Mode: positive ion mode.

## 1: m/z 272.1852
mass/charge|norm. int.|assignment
58.0656|100|C3H8N+
81.0701|12|C6H9+
84.0808|7|C5H10N+
84.9595|5|
115.0390|7|C5H7O3+
123.1168|27|C9H15+
140.1431|11|C9H18N+
272.1851|86|C14H26NO4+ precursor
Result: Likely formula C14H25NO4 ([M+H]+, ion C14H26NO4+). Class: Fatty Acyls. Confidence 0.98. Retention time: 2.2 min.
Possible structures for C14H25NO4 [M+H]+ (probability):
  0.25 COC(=O)CCC(=O)OC1CC(C)(C)NC(C)(C)C1
  0.23 CC1(C)CC(OC(=O)CCCC(=O)O)CC(C)(C)N1
  0.04 CC(CC(=O)OC1CC(C)(C)NC(C)(C)C1)C(=O)O
  0.48 none of these

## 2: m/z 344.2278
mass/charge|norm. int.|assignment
89.0597|100|C4H9O2+
133.0858|65|C6H13O3+
177.1121|15|C8H17O4+
327.2009|21|C14H31O8+ (NH3 lost)
Result: [M+NH4]+ of C14H30O8: heptaethylene glycol, OCCOCCOCCOCCOCCOCCOCCO. Class: Organooxygen compounds. Confidence 0.96. Retention time: 2.3 min.
Possible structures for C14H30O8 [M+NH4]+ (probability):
  0.96 heptaethylene glycol, OCCOCCOCCOCCOCCOCCOCCO
  0.04 none of these

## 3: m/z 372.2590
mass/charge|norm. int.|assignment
89.0597|100|C4H9O2+
133.0858|86|C6H13O3+
177.1120|21|C8H17O4+
239.1488|6|C10H23O6+
327.2009|54|C14H31O8+ (C2H7N lost)
372.2586|5|C16H38NO8+ precursor
Result: Likely formula C16H34O8 ([M+NH4]+, ion C16H38NO8+). Confidence 0.95. Retention time: 2.3 min.
Possible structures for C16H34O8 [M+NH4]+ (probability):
  0.20 CCOCCOCCOCCOCCOCCOCCOCCO
  0.80 none of these

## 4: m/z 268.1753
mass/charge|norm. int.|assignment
59.0496|13|C3H7O+
74.9187|6|
87.0441|95|C4H7O2+
89.0596|100|C4H9O2+
103.0753|10|C5H11O2+
131.0702|81|C6H11O3+
133.0858|52|C6H13O3+
136.0623|8|
136.9842|6|
141.8912|5|
154.1707|6|
165.1111|7|
175.0966|36|C8H15O4+ (C3H11NO2 lost)
177.1121|11|C8H17O4+ (C3H9NO2 lost)
236.8230|5|
244.8848|7|
251.1481|22|C11H23O6+ (NH3 lost)
Result: Likely formula C11H22O6 ([M+NH4]+, ion C11H26NO6+). Confidence 0.94. Retention time: 2.3 min.
Possible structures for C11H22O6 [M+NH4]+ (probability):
  0.22 COCCOCCOCCOCCOCC=O
  0.14 methyl 3-[2-[2-(2-methoxyethoxy)ethoxy]ethoxy]propanoate, COCCOCCOCCOCCC(=O)OC
  0.64 none of these

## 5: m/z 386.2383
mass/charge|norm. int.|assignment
87.0440|22|C4H7O2+
89.0598|54|C4H9O2+
103.0389|100|C4H7O3+
103.0753|6|C5H11O2+
131.0699|19|C6H11O3+
133.0858|61|C6H13O3+
147.0652|10|C6H11O4+
163.0945|5|
175.0959|7|C8H15O4+
177.1119|9|C8H17O4+
207.1223|6|C9H19O5+
235.1176|7|
323.0402|5|
341.1801|40|C14H29O9+ (C2H7N lost)
386.2329|6|
Result: Likely formula C16H32O9 ([M+NH4]+, ion C16H36NO9+). Confidence 0.96. Retention time: 2.3 min.
Possible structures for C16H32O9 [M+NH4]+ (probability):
  0.14 CCOC(=O)COCCOCCOCCOCCOCCOCCO
  0.86 none of these

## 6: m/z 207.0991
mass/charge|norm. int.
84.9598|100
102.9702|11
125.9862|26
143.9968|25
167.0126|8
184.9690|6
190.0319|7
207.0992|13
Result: Unknown. Retention time: 2.3 min.

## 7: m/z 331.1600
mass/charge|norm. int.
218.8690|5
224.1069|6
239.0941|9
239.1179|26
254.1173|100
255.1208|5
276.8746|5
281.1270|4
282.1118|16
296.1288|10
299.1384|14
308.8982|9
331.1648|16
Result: Not annotated. Retention time: 2.4 min.

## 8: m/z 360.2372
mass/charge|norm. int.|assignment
81.0700|11|C6H9+
84.0808|10|C5H10N+
102.0913|31|C5H12NO+
106.0860|10|C4H12NO2+
115.0387|7|C5H7O3+
123.1166|32|C9H15+
146.1174|100|C7H16NO2+
159.0647|13|C7H11O4+
260.1493|8|C12H22NO5+
360.2375|78|C18H34NO6+ precursor
Result: Likely formula C18H33NO6 ([M+H]+, ion C18H34NO6+). Confidence 0.98. Retention time: 2.4 min.
Possible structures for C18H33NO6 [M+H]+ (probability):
  0.04 COC(=O)CCC(=O)OC1CC(C)(C)N(OCC(C)(C)O)C(C)(C)C1
  0.03 CC(C)(O)CON1C(C)(C)CC(OC(=O)CCCC(=O)O)CC1(C)C
  0.03 CC1(C)CC(O)CC(C)(C)N1CCOCCOC(=O)CCCC(=O)O (in silico)
  0.90 none of these

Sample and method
Sample origin: Mus musculus
Acquired on: Q Exactive
Run details: extract: methanol-water (4:1); strain: C57BL/6N; treatment: control (no sleep deprivation); method: C18 reverse phase, positive mode, Q Exactive; material: serum; health: healthy
Dataset: ONR Primary - plasma
